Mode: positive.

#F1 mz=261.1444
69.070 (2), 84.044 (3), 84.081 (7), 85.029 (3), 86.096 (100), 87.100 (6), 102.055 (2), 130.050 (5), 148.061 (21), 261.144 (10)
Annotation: Leu-Glu, C11H20N2O5, [M+H]+, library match (level 2). SMILES CC(C)CC(N)C(=O)NC(CCC(=O)O)C(=O)O Stereochemistry is not determined. Class: Organic acids and derivatives / Carboxylic acids and derivatives. Elutes at 0.4 min.
Annotated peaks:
  261.144 = C11H21N2O5+ (precursor)
  148.061 = C5H10NO4+
  130.050 = C5H8NO3+
  102.055 = C4H8NO2+
  86.096 = C5H12N+
  85.029 = C4H5O2+
  84.081 = C5H10N+
  84.044 = C4H6NO+
  69.070 = C5H9+

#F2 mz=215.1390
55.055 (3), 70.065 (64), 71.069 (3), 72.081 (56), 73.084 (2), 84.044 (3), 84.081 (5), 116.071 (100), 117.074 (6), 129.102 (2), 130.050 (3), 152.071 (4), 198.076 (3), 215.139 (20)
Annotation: Neutral formula C10H18N2O3 ([M+H]+); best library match Valylproline, SMILES CC(C)C(N)C(=O)N1CCCC1C(=O)O. Compound class: Organic acids and derivatives / Carboxylic acids and derivatives. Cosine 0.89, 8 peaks. Elutes at 0.4 min.
Annotated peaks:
  215.139 = C10H19N2O3+ (precursor)
  116.071 = C5H10NO2+ from *N1CCCC1C(=O)O
  84.081 = C5H10N+
  72.081 = C4H10N+ valine immonium
  70.065 = C4H8N+ pyrrolinium (proline/pyrrolidine immonium)
  55.055 = C4H7+

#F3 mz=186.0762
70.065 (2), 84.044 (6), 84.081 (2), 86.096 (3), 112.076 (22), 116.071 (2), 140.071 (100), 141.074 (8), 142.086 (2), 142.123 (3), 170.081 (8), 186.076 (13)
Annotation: The ion is C8H12NO4+. Estimated probability 1.00. Elutes at 0.4 min.
Annotated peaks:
  186.076 = C8H12NO4+ (precursor)
  140.071 = C7H10NO2+
  112.076 = C6H10NO+
  84.044 = C4H6NO+

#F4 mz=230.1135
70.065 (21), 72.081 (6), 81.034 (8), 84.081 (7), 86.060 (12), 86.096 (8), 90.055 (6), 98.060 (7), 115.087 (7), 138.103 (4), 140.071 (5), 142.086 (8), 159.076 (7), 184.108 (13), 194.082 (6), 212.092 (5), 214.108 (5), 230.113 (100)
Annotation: C9H16N3O4+; most likely C9H15N3O4 as [M+H]+. No structure assigned. Estimated probability 0.82. Elutes at 0.4 min.
Annotated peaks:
  230.113 = C9H16N3O4+ (precursor)
  184.108 = C8H14N3O2+
  159.076 = C6H11N2O3+
  142.086 = C7H12NO2+
  140.071 = C7H10NO2+
  138.103 = C7H12N3+
  115.087 = C5H11N2O+
  98.060 = C5H8NO+
  90.055 = C3H8NO2+
  86.096 = C5H12N+
  86.060 = C4H8NO+
  84.081 = C5H10N+
  81.034 = C5H5O+
  72.081 = C4H10N+
  70.065 = C4H8N+

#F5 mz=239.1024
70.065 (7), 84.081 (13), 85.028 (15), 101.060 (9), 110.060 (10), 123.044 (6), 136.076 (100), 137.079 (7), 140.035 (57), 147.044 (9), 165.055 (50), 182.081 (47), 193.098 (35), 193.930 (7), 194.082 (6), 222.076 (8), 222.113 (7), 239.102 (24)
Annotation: C11H14N2O4, [M+H]+: Gly-Tyr or an isomer (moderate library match). NCC(=O)NC(Cc1ccc(O)cc1)C(=O)O. Compound class: Carboxylic acids and derivatives. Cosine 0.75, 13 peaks. Elutes at 0.4 min.
Annotated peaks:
  239.102 = C11H15N2O4+ (precursor)
  222.076 = C11H12NO4+
  194.082 = C10H12NO3+
  193.098 = C10H13N2O2+
  182.081 = C9H12NO3+
  165.055 = C9H9O3+
  147.044 = C9H7O2+
  140.035 = C6H6NO3+
  136.076 = C8H10NO+
  123.044 = C7H7O2+
  84.081 = C5H10N+
  70.065 = C4H8N+

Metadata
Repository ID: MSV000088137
